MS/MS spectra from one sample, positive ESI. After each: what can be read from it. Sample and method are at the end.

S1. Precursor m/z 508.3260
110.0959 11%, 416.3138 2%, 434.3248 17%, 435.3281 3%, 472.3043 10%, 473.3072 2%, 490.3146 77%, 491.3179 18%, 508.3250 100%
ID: Ion formula C28H46NO7+; adduct and structure open. It comes off at 5.4 min.
Peaks:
  508.3250 = C28H46NO7+ precursor
  490.3146 = C28H44NO6+ loss of H2O
  472.3043 = C28H42NO5+ loss of 2 H2O
  434.3248 = C26H44NO4+ loss of C2H2O3
  110.0959 = C7H12N+

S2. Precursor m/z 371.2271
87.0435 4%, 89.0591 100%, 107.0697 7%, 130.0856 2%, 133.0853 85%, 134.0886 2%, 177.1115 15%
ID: Ion formula C16H35O9+; adduct and structure open. Likely class: Organooxygen compounds. It comes off at 3.2 min.
Peaks:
  177.1115 = C8H17O4+
  133.0853 = C6H13O3+
  107.0697 = C4H11O3+
  89.0591 = C4H9O2+
  87.0435 = C4H7O2+

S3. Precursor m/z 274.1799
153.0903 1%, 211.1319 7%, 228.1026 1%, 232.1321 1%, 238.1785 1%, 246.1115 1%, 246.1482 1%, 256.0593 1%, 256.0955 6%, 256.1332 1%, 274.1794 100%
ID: Not annotated. It comes off at 4.0 min.

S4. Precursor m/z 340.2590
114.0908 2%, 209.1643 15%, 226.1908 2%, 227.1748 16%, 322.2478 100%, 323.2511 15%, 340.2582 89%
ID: Ion formula C18H34N3O3+; adduct and structure open. Likely class: Lactams. It comes off at 3.3 min.
Peaks:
  340.2582 = C18H34N3O3+ precursor
  322.2478 = C18H32N3O2+ loss of H2O
  227.1748 = C12H23N2O2+
  209.1643 = C12H21N2O+

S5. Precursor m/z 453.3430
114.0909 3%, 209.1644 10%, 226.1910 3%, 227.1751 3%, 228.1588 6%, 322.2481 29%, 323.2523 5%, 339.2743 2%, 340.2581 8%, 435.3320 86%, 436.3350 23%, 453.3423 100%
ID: Ion formula C24H45N4O4+; adduct and structure open. Likely class: Lactams. It comes off at 3.9 min.
Peaks:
  453.3423 = C24H45N4O4+ precursor
  435.3320 = C24H43N4O3+ loss of H2O
  340.2581 = C18H34N3O3+
  322.2481 = C18H32N3O2+
  228.1588 = C12H22NO3+
  209.1644 = C12H21N2O+

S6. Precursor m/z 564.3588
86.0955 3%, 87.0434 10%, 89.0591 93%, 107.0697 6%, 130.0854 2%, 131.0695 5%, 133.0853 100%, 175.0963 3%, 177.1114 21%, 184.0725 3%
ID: C24H50O13, [M+NH4]+: dodecaethylene glycol or an isomer (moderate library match). OCCOCCOCCOCCOCCOCCOCCOCCOCCOCCOCCOCCO. It comes off at 4.0 min.
Peaks:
  177.1114 = C8H17O4+
  175.0963 = C8H15O4+
  133.0853 = C6H13O3+
  131.0695 = C6H11O3+
  89.0591 = C4H9O2+
  87.0434 = C4H7O2+

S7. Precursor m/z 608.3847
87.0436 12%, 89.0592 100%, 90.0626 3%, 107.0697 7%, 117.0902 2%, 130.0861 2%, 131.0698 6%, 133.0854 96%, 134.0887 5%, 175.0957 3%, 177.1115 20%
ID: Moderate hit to HO-PEG13-OH, OCCOCCOCCOCCOCCOCCOCCOCCOCCOCCOCCOCCOCCO; C26H54O14 as [M+NH4]+. The formula is firmer than the structure. It comes off at 4.1 min.
Peaks:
  177.1115 = C8H17O4+
  133.0854 = C6H13O3+
  117.0902 = C6H13O2+
  89.0592 = C4H9O2+
  87.0436 = C4H7O2+

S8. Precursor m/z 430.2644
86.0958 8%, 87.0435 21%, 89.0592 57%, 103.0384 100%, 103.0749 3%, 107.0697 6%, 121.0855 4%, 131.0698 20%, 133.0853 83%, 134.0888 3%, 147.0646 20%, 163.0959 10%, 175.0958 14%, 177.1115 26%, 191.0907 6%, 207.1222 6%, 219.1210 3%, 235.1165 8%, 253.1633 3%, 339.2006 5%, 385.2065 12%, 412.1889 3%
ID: C18H40NO10+; most likely C18H36O10 as [M+NH4]+. No structure assigned. It comes off at 3.3 min.
Peaks:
  339.2006 = C15H31O8+ loss of C3H9NO2
  235.1165 = C10H19O6+
  207.1222 = C9H19O5+
  191.0907 = C8H15O5+
  177.1115 = C8H17O4+
  175.0958 = C8H15O4+
  163.0959 = C7H15O4+
  147.0646 = C6H11O4+
  133.0853 = C6H13O3+
  131.0698 = C6H11O3+
  121.0855 = C5H13O3+
  107.0697 = C4H11O3+
  103.0384 = C4H7O3+
  89.0592 = C4H9O2+
  87.0435 = C4H7O2+
Candidates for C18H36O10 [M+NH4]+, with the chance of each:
  CCOC(=O)COCCOCCOCCOCCOCCOCCOCCO, p=35%
  COC(=O)CCOCCOCCOCCOCCOCCOCCOCCO, p=13%
  not listed, p=52%

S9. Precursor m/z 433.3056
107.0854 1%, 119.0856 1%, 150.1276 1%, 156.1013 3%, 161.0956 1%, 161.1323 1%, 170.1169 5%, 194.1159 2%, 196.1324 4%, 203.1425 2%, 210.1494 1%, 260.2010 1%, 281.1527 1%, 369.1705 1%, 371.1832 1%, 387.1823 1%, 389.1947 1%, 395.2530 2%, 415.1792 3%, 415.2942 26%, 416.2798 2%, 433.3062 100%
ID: Ion formula C25H41N2O4+; adduct and structure open. It comes off at 5.0 min.
Peaks:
  433.3062 = C25H41N2O4+ precursor
  415.2942 = C25H39N2O3+ loss of H2O
  203.1425 = C14H19O+
  196.1324 = C11H18NO2+
  194.1159 = C11H16NO2+
  170.1169 = C9H16NO2+
  156.1013 = C8H14NO2+
  150.1276 = C10H16N+
  107.0854 = C8H11+

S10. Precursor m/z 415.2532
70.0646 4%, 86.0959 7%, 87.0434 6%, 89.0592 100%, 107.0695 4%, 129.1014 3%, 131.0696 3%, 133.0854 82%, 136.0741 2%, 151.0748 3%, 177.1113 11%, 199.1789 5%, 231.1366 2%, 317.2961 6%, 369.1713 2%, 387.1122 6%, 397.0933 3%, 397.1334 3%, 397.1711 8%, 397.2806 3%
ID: [M+H]+ of C18H38O10: Nonaethylene glycol, OCCOCCOCCOCCOCCOCCOCCOCCOCCO, or an isomer much like it. Likely class: Organooxygen compounds. It comes off at 3.5 min.
Peaks:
  177.1113 = C8H17O4+
  133.0854 = C6H13O3+
  107.0695 = C4H11O3+
  89.0592 = C4H9O2+
  87.0434 = C4H7O2+
Candidates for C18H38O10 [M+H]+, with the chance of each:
  Nonaethylene glycol, OCCOCCOCCOCCOCCOCCOCCOCCOCCO, p=45%
  not listed, p=55%

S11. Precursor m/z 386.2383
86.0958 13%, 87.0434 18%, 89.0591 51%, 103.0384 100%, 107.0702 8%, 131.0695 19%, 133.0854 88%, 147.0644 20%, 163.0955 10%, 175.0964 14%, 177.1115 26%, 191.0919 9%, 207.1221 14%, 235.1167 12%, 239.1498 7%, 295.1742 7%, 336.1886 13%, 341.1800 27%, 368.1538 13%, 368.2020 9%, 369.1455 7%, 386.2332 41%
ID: C16H36NO9+; most likely C16H32O9 as [M+NH4]+. No structure assigned. It comes off at 3.0 min.
Peaks:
  386.2332 = C16H36NO9+ precursor
  341.1800 = C14H29O9+ loss of C2H7N
  295.1742 = C13H27O7+ loss of C3H9NO2
  207.1221 = C9H19O5+
  177.1115 = C8H17O4+
  175.0964 = C8H15O4+
  163.0955 = C7H15O4+
  147.0644 = C6H11O4+
  133.0854 = C6H13O3+
  131.0695 = C6H11O3+
  107.0702 = C4H11O3+
  103.0384 = C4H7O3+
  89.0591 = C4H9O2+
  87.0434 = C4H7O2+
Candidates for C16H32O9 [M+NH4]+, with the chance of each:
  CCOC(=O)COCCOCCOCCOCCOCCOCCO, p=14%
  not listed, p=86%

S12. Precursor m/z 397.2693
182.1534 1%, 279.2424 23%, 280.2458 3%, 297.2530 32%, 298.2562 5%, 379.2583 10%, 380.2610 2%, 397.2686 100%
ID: Ion formula probably C21H37N2O5+. It comes off at 5.2 min.
Peaks:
  397.2686 = C21H37N2O5+ precursor
  379.2583 = C21H35N2O4+ loss of H2O
  297.2530 = C17H33N2O2+
  279.2424 = C17H31N2O+

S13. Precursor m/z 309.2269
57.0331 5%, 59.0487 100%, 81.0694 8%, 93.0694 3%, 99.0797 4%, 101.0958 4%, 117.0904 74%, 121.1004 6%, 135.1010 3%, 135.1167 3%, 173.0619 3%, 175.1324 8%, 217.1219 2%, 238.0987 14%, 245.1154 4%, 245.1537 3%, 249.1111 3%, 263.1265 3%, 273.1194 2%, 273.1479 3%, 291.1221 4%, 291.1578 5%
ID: Ion formula C15H33O6+; adduct and structure open. Likely class: Organooxygen compounds. It comes off at 5.0 min.
Peaks:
  175.1324 = C9H19O3+
  121.1004 = C9H13+
  117.0904 = C6H13O2+
  99.0797 = C6H11O+
  81.0694 = C6H9+
  59.0487 = C3H7O+
  57.0331 = C3H5O+

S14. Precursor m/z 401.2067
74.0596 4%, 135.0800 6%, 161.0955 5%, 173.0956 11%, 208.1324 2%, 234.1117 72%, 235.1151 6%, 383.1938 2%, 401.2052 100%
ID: C22H29N2O5+; most likely C22H28N2O5 as [M+H]+. No structure assigned. It comes off at 5.2 min.
Peaks:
  401.2052 = C22H29N2O5+ precursor
  234.1117 = C13H16NO3+
  173.0956 = C12H13O+
  161.0955 = C11H13O+
  135.0800 = C9H11O+
  74.0596 = C3H8NO+
Candidates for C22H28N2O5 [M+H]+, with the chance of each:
  CC(Cc1ccc(OCC2CNC(=O)O2)cc1)NCC(O)COc1ccccc1 (in silico), p=20%
  not listed, p=80%

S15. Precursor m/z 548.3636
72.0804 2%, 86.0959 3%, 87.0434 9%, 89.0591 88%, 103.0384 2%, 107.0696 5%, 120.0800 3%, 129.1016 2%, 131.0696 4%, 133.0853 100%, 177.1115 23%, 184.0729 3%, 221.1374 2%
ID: C24H54NO12+; most likely C24H50O12 as [M+NH4]+. No structure assigned. Likely class: Organooxygen compounds. It comes off at 3.9 min.
Peaks:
  177.1115 = C8H17O4+
  133.0853 = C6H13O3+
  107.0696 = C4H11O3+
  89.0591 = C4H9O2+
  87.0434 = C4H7O2+
Candidates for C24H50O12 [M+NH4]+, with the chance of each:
  CCOCCOCCOCCOCCOCCOCCOCCOCCOCCOCCOCCO (in silico), p=13%
  not listed, p=87%

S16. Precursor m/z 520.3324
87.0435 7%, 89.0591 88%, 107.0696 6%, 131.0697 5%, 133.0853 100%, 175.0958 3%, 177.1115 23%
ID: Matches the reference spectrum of undecaethylene glycol. Formula C22H46O12, ion [M+NH4]+, structure OCCOCCOCCOCCOCCOCCOCCOCCOCCOCCOCCO. Compound class: Organooxygen compounds. It comes off at 3.8 min.
Peaks:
  177.1115 = C8H17O4+ (*CCOCCOCCOCCO)
  175.0958 = C8H15O4+
  133.0853 = C6H13O3+ (*CCOCCOCCO)
  131.0697 = C6H11O3+
  89.0591 = C4H9O2+ (*CCOCCO)
  87.0435 = C4H7O2+

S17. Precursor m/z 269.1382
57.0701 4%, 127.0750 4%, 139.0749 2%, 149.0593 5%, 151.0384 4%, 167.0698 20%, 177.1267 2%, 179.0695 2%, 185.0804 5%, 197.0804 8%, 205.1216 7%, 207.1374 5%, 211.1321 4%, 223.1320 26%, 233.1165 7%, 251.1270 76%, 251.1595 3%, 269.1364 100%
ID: C14H21O5+; most likely C14H20O5 as [M+H]+. No structure assigned. It comes off at 5.5 min.
Peaks:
  269.1364 = C14H21O5+ precursor
  251.1270 = C14H19O4+ loss of H2O
  233.1165 = C14H17O3+ loss of 2 H2O
  223.1320 = C13H19O3+ loss of CH2O2
  211.1321 = C12H19O3+ loss of C2H2O2
  207.1374 = C13H19O2+ loss of CH2O3
  205.1216 = C13H17O2+ loss of CH2O2 + H2O
  197.0804 = C10H13O4+ loss of C4H8O
  185.0804 = C9H13O4+ loss of C5H8O
  167.0698 = C9H11O3+
  151.0384 = C8H7O3+
  149.0593 = C9H9O2+
  127.0750 = C7H11O2+
  57.0701 = C4H9+

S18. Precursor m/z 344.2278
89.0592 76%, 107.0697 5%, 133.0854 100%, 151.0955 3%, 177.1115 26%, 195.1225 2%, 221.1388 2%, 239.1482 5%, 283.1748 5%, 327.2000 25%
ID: [M+NH4]+ of C14H30O8: heptaethylene glycol, OCCOCCOCCOCCOCCOCCOCCO. Likely class: Organooxygen compounds. It comes off at 3.0 min.
Peaks:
  327.2000 = C14H31O8+ loss of NH3
  283.1748 = C12H27O7+ (*OCCOCCOCCOCCOCCOCCO)
  239.1482 = C10H23O6+ (*OCCOCCOCCOCCOCCO)
  177.1115 = C8H17O4+ (*CCOCCOCCOCCO)
  133.0854 = C6H13O3+ (*CCOCCOCCO)
  107.0697 = C4H11O3+ (*OCCOCCO)
  89.0592 = C4H9O2+ (*CCOCCO)
Candidates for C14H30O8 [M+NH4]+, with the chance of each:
  heptaethylene glycol, OCCOCCOCCOCCOCCOCCOCCO, p=96%
  not listed, p=4%

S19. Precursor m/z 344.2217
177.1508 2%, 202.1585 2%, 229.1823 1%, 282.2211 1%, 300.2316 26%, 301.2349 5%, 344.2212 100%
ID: Ion formula C21H30NO3+; adduct and structure open. Likely class: Pyridines and derivatives. It comes off at 4.5 min.
Peaks:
  344.2212 = C21H30NO3+ precursor
  300.2316 = C20H30NO+ loss of CO2
  202.1585 = C14H20N+
Candidates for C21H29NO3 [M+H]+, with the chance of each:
  CCc1cc(CCC2(C3CCCC3)CC(=O)CC(=O)O2)cc(CC)n1, p=30%
  not listed, p=70%

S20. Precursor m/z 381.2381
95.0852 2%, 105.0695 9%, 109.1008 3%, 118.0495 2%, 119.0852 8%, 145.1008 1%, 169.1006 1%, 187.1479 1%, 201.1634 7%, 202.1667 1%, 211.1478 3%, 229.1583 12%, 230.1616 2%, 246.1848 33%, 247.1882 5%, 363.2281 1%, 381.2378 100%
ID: Level 4: C20H32N2O5 | [M+H]+. It comes off at 3.2 min.
Peaks:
  381.2378 = C20H33N2O5+ precursor
  246.1848 = C16H24NO+
  229.1583 = C16H21O+
  201.1634 = C15H21+
  119.0852 = C9H11+
  118.0495 = C4H8NO3+
  109.1008 = C8H13+
  105.0695 = C8H9+
  95.0852 = C7H11+

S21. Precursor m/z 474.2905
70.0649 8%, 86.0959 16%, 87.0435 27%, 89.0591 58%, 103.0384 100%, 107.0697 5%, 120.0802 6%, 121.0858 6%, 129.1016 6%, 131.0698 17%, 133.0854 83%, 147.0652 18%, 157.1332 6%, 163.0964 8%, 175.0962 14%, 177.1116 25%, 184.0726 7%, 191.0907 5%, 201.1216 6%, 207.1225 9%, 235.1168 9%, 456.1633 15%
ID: C20H44NO11+; most likely C20H40O11 as [M+NH4]+. No structure assigned. It comes off at 3.5 min.
Peaks:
  235.1168 = C10H19O6+
  207.1225 = C9H19O5+
  191.0907 = C8H15O5+
  177.1116 = C8H17O4+
  175.0962 = C8H15O4+
  163.0964 = C7H15O4+
  147.0652 = C6H11O4+
  133.0854 = C6H13O3+
  131.0698 = C6H11O3+
  121.0858 = C5H13O3+
  107.0697 = C4H11O3+
  103.0384 = C4H7O3+
  89.0591 = C4H9O2+
  87.0435 = C4H7O2+
Candidates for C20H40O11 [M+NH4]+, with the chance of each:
  CCOC(=O)COCCOCCOCCOCCOCCOCCOCCOCCO (in silico), p=19%
  not listed, p=81%

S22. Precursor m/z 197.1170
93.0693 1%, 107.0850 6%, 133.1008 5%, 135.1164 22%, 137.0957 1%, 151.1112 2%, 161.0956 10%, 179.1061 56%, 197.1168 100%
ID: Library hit: Loliolide; C11H16O3; [M+H]+; CC1(C)CC(O)CC2(C)OC(=O)C=C12. Class: Benzofurans. It comes off at 4.3 min.
Peaks:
  197.1168 = C11H17O3+ precursor
  179.1061 = C11H15O2+ loss of H2O
  161.0956 = C11H13O+ loss of 2 H2O
  151.1112 = C10H15O+ loss of CH2O2
  137.0957 = C9H13O+ loss of C2H4O2
  135.1164 = C10H15+ loss of CH2O3
  133.1008 = C10H13+ loss of CH2O2 + H2O
  107.0850 = C8H11+ loss of C3H6O3
  93.0693 = C7H9+

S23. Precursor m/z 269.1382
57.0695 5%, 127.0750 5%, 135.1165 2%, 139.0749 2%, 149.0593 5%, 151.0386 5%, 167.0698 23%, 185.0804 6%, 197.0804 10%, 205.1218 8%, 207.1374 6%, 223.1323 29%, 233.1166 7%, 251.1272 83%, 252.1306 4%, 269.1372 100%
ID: Ion formula C14H21O5+; adduct and structure open. It comes off at 5.7 min.
Peaks:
  269.1372 = C14H21O5+ precursor
  251.1272 = C14H19O4+ loss of H2O
  233.1166 = C14H17O3+ loss of 2 H2O
  223.1323 = C13H19O3+ loss of CH2O2
  207.1374 = C13H19O2+ loss of CH2O3
  205.1218 = C13H17O2+ loss of CH2O2 + H2O
  197.0804 = C10H13O4+ loss of C4H8O
  185.0804 = C9H13O4+ loss of C5H8O
  167.0698 = C9H11O3+
  151.0386 = C8H7O3+
  149.0593 = C9H9O2+
  127.0750 = C7H11O2+
  57.0695 = C4H9+

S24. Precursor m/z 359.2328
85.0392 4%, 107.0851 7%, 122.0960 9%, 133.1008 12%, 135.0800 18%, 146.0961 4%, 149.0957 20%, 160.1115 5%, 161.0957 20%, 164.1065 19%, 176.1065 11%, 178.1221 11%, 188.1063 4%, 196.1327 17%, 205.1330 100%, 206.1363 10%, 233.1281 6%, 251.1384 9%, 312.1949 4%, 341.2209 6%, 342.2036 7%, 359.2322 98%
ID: Ion formula C21H31N2O3+; adduct and structure open. It comes off at 4.7 min.
Peaks:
  359.2322 = C21H31N2O3+ precursor
  341.2209 = C21H29N2O2+ loss of H2O
  312.1949 = C20H26NO2+ loss of CH5NO
  251.1384 = C13H19N2O3+
  233.1281 = C13H17N2O2+
  205.1330 = C12H17N2O+
  196.1327 = C11H18NO2+
  188.1063 = C12H14NO+
  178.1221 = C11H16NO+
  176.1065 = C11H14NO+
  164.1065 = C10H14NO+
  161.0957 = C11H13O+
  160.1115 = C11H14N+
  149.0957 = C10H13O+
  135.0800 = C9H11O+
  133.1008 = C10H13+
  122.0960 = C8H12N+
  107.0851 = C8H11+
  85.0392 = C3H5N2O+

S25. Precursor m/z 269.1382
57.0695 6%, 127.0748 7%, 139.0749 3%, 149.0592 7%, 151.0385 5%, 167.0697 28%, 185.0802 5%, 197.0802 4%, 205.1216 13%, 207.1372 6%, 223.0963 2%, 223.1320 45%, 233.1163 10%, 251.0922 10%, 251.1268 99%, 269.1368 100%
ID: C14H21O5+; most likely C14H20O5 as [M+H]+. No structure assigned. It comes off at 4.7 min.
Peaks:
  269.1368 = C14H21O5+ precursor
  251.1268 = C14H19O4+ loss of H2O
  233.1163 = C14H17O3+ loss of 2 H2O
  223.1320 = C13H19O3+ loss of CH2O2
  207.1372 = C13H19O2+ loss of CH2O3
  205.1216 = C13H17O2+ loss of CH2O2 + H2O
  197.0802 = C10H13O4+ loss of C4H8O
  185.0802 = C9H13O4+ loss of C5H8O
  167.0697 = C9H11O3+
  151.0385 = C8H7O3+
  149.0592 = C9H9O2+
  127.0748 = C7H11O2+
  57.0695 = C4H9+

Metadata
Source given for the study: environmental samples
MS platform: LTQ Orbitrap Elite
Extract: PPL solid-phase extraction
Latitude and longitude as deposited: 32.87 N, 117.26 W
Setting: surf zone
Material: seawater or river water
Method: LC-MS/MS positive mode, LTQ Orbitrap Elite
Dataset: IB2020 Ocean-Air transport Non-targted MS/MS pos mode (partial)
